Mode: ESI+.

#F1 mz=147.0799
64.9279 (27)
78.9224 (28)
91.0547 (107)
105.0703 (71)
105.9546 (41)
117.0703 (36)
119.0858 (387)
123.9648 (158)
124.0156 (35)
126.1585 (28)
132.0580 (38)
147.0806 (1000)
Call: Ion formula C10H11O+; adduct and structure open. Class: Benzene and substituted derivatives. RT 228 s.
Peak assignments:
- 147.0806: C10H11O+ (precursor)
- 119.0858: C9H11+ (CO lost)
- 117.0703: C9H9+ (CH2O lost)
- 105.0703: C8H9+ (C2H2O lost)
- 91.0547: C7H7+ (C3H4O lost)

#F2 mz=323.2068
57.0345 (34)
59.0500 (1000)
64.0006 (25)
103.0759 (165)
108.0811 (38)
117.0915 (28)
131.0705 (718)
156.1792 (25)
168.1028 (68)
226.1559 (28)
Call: Likely formula C15H30O7 ([M+H]+, ion C15H31O7+). Class: Organooxygen compounds. RT 207 s.
Peak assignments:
- 131.0705: C6H11O3+ (C9H20O4 lost)
- 103.0759: C5H11O2+
- 59.0500: C3H7O+
Chance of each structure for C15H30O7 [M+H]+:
- CC(O)COC(C)COC(C)COC(C)COC(C)C(=O)O (in silico) 16%
- CC(O)COC(C)COC(C)COC(C)COCCC(=O)O 3%
- not listed 81%

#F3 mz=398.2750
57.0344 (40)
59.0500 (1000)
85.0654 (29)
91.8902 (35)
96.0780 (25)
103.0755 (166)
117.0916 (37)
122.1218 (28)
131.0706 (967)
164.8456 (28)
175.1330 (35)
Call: Likely formula C18H36O8 ([M+NH4]+, ion C18H40NO8+). Class: Organooxygen compounds. RT 233 s.
Peak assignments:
- 131.0706: C6H11O3+
- 103.0755: C5H11O2+
- 59.0500: C3H7O+
- 57.0344: C3H5O+
Chance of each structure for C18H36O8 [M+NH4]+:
- CC(O)COC(C)COC(C)COC(C)COC(C)COC(C)C(=O)O (in silico) 20%
- CC(O)COC(C)COC(C)COC(C)C(=O)OC(C)COC(C)CO 3%
- not listed 77%

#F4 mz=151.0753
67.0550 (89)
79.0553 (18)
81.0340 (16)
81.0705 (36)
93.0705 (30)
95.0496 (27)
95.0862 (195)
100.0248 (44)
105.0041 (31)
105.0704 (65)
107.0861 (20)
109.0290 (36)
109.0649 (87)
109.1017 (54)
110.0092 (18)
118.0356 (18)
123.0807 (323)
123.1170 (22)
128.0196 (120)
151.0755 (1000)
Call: Ion formula C9H11O2+; adduct and structure open. RT 206 s.
Peak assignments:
- 151.0755: C9H11O2+ (precursor)
- 123.0807: C8H11O+ (CO lost)
- 109.0649: C7H9O+ (C2H2O lost)
- 109.0290: C6H5O2+ (C3H6 lost)
- 107.0861: C8H11+ (CO2 lost)
- 105.0704: C8H9+ (CH2O2 lost)
- 95.0862: C7H11+ (C2O2 lost)
- 95.0496: C6H7O+ (C3H4O lost)
- 93.0705: C7H9+ (C2H2O2 lost)
- 81.0705: C6H9+ (C3H2O2 lost)
- 81.0340: C5H5O+ (C4H6O lost)
- 79.0553: C6H7+ (C3H4O2 lost)
- 67.0550: C5H7+ (C4H4O2 lost)
Chance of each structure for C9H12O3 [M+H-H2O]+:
- 4-(cyclopenten-1-yl)-4-oxobutanoic acid, O=C(O)CCC(=O)C1=CCCC1 12%
- 3-(4-oxocyclohex-2-en-1-yl)propanoic acid, O=C(O)CCC1C=CC(=O)CC1 8%
- not listed 80%

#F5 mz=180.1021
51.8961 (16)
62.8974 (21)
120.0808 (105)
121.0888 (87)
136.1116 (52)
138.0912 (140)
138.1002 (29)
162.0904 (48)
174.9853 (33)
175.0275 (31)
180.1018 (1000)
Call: Ion formula C10H14NO2+; adduct and structure open. RT 200 s.
Peak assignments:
- 180.1018: C10H14NO2+ (precursor)
- 138.0912: C8H12NO+ (C2H2O lost)
- 136.1116: C9H14N+ (CO2 lost)
- 121.0888: C8H11N+•
- 120.0808: C8H10N+ (C2H4O2 lost)

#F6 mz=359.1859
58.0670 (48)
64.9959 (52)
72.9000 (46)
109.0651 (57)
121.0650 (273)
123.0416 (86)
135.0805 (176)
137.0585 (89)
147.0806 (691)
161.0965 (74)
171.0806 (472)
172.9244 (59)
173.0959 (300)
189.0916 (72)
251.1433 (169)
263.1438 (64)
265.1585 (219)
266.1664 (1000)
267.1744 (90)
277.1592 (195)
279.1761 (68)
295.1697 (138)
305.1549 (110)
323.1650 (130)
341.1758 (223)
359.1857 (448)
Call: Ion formula C21H27O5+; adduct and structure open. Class: Steroids and steroid derivatives. RT 224 s.
Peak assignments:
- 359.1857: C21H27O5+ (precursor)
- 341.1758: C21H25O4+ (H2O lost)
- 323.1650: C21H23O3+ (2 H2O lost)
- 305.1549: C21H21O2+ (3 H2O lost)
- 295.1697: C20H23O2+ (CH2O2 + H2O lost)
- 277.1592: C20H21O+ (CH6O4 lost)
- 267.1744: C19H23O+ (C2H4O4 lost)
- 266.1664: C19H22O+•
- 265.1585: C19H21O+ (C2H6O4 lost)
- 263.1438: C19H19O+ (C2H8O4 lost)
- 251.1433: C18H19O+ (C3H8O4 lost)
- 189.0916: C12H13O2+ (C9H14O3 lost)
- 173.0959: C12H13O+ (C9H14O4 lost)
- 171.0806: C12H11O+ (C9H16O4 lost)
- 161.0965: C11H13O+ (C10H14O4 lost)
- 147.0806: C10H11O+
- 135.0805: C9H11O+
- 121.0650: C8H9O+
- 109.0651: C7H9O+
Chance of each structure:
- CC12C=CC(=O)C=C1CCC1C2C(O)CC2(C)C1CCC2(O)C(=O)C(O)O as [M+H-H2O]+ 20%
- CC12C=CC(=O)C=C1CCC1C2C(O)CC2(C)C1CCC2(O)C(=O)C=O as [M+H]+ 19%
- CC12C=CC(=O)C=C1CCC1C2C(O)CC2(C)C1CC1OC12C(=O)CO as [M+H]+ 5%
- CC12C=CC(=O)C=C1CCC1C2C(O)CC2(C)C1CC1OC(O)C(=O)C12 as [M+H]+ 5%
- CC12C=CC(=O)C=C1CCC1C2C(O)CC2(C)C(C(=O)C(O)O)=CCC12 as [M+H]+ 4%
- not listed 47%

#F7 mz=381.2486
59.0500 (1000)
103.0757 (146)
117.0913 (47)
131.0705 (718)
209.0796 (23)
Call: Likely formula C18H36O8 ([M+H]+, ion C18H37O8+). Class: Organooxygen compounds. RT 233 s.
Peak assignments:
- 131.0705: C6H11O3+
- 117.0913: C6H13O2+
- 103.0757: C5H11O2+
- 59.0500: C3H7O+
Chance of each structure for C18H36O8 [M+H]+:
- CC(O)COC(C)COC(C)COC(C)COC(C)COC(C)C(=O)O (in silico) 18%
- CC(O)COC(C)COC(C)COC(C)C(=O)OC(C)COC(C)CO 5%
- CC(O)COC(C)COC(C)COC(C)COC(C)COCCC(=O)O 3%
- not listed 74%

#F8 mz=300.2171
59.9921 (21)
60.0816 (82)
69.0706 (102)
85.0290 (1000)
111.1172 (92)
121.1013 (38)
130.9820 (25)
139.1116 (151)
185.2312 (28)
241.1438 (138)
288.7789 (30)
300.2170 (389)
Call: CAR 9:1, C16H29NO4, [M+H]+; acylcarnitine by its class-specific fragments. RT 221 s.
Peak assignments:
- 300.2170: C16H30NO4+ (precursor)
- 241.1438: C13H21O4+ (C3H9N lost)
- 139.1116: C9H15O+ (C7H15NO3 lost)
- 111.1172: C8H15+ (C8H15NO4 lost)
- 85.0290: C4H5O2+
- 69.0706: C5H9+
- 60.0816: C3H10N+

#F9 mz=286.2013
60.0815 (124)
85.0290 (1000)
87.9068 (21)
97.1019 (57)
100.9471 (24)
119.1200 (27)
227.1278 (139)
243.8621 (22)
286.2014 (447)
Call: CAR 8:1, C15H27NO4, [M+H]+; acylcarnitine by its class-specific fragments. RT 200 s.
Peak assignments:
- 286.2014: C15H28NO4+ (precursor)
- 227.1278: C12H19O4+ (C3H9N lost)
- 97.1019: C7H13+ (C8H15NO4 lost)
- 85.0290: C4H5O2+
- 60.0815: C3H10N+

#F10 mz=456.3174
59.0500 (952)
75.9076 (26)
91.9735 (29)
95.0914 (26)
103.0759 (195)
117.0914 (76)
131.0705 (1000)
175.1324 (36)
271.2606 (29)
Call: Likely formula C21H42O9 ([M+NH4]+, ion C21H46NO9+). Class: Organooxygen compounds. RT 256 s.
Peak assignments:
- 131.0705: C6H11O3+
- 117.0914: C6H13O2+
- 103.0759: C5H11O2+
- 59.0500: C3H7O+
Chance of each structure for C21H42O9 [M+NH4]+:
- CC(O)COC(C)COC(C)COC(C)COC(C)COC(C)COC(C)C(=O)O (in silico) 15%
- CC(O)COC(C)COC(C)COC(C)COC(C)COC(C)COCCC(=O)O 5%
- not listed 80%

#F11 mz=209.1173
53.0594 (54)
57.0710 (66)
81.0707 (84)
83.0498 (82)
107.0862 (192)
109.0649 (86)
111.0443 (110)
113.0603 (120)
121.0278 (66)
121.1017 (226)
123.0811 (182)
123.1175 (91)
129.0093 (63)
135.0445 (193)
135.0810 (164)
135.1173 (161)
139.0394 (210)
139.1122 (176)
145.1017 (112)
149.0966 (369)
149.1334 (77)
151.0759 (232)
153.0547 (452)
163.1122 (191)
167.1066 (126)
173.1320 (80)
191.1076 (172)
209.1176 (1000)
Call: Ion formula C12H17O3+; adduct and structure open. RT 267 s.
Peak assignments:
- 209.1176: C12H17O3+ (precursor)
- 191.1076: C12H15O2+ (H2O lost)
- 167.1066: C10H15O2+ (C2H2O lost)
- 163.1122: C11H15O+ (CH2O2 lost)
- 153.0547: C8H9O3+ (C4H8 lost)
- 151.0759: C9H11O2+ (C3H6O lost)
- 149.0966: C10H13O+ (C2H4O2 lost)
- 145.1017: C11H13+ (CH2O2 + H2O lost)
- 139.1122: C9H15O+ (C3H2O2 lost)
- 139.0394: C7H7O3+ (C5H10 lost)
- 135.1173: C10H15+ (C2H2O3 lost)
- 135.0810: C9H11O+ (C3H6O2 lost)
- 135.0445: C8H7O2+ (C4H10O lost)
- 123.1175: C9H15+ (C3H2O3 lost)
- 123.0811: C8H11O+ (C4H6O2 lost)
- 121.1017: C9H13+ (C3H4O3 lost)
- 121.0278: C7H5O2+ (C5H12O lost)
- 113.0603: C6H9O2+ (C6H8O lost)
- 111.0443: C6H7O2+ (C6H10O lost)
- 109.0649: C7H9O+ (C5H8O2 lost)
- 107.0862: C8H11+ (C4H6O3 lost)
- 83.0498: C5H7O+ (C7H10O2 lost)
- 81.0707: C6H9+ (C6H8O3 lost)
- 57.0710: C4H9+ (C8H8O3 lost)

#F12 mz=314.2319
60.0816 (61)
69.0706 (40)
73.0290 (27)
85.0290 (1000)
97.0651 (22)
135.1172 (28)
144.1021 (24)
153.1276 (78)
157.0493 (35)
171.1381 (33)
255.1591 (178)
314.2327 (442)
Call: [M]+ of CAR 10:1, C17H32NO4; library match, given at the level the spectrum supports. Compound class: acylcarnitine. RT 253 s.
Peak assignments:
- 314.2327: C17H32NO4+ (precursor)
- 255.1591: C14H23O4+ (C3H9N lost)
- 153.1276: C10H17O+ (C7H15NO3 lost)
- 135.1172: C10H15+ (C7H17NO4 lost)
- 85.0290: C4H5O2+
- 60.0816: C3H10N+

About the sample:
Organism: Homo sapiens
Mass spectrometer: Q Exactive
Preparation in this study: Fecal extracts analysed by C18 reversed-phase UHPLC, positive polarity LC-MS/MS on a Q Exactive.
Material: feces
Time: day 03
Method: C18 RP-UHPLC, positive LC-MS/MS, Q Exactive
Project: SEED - Hyperbaric Follow-Up Nov 2020
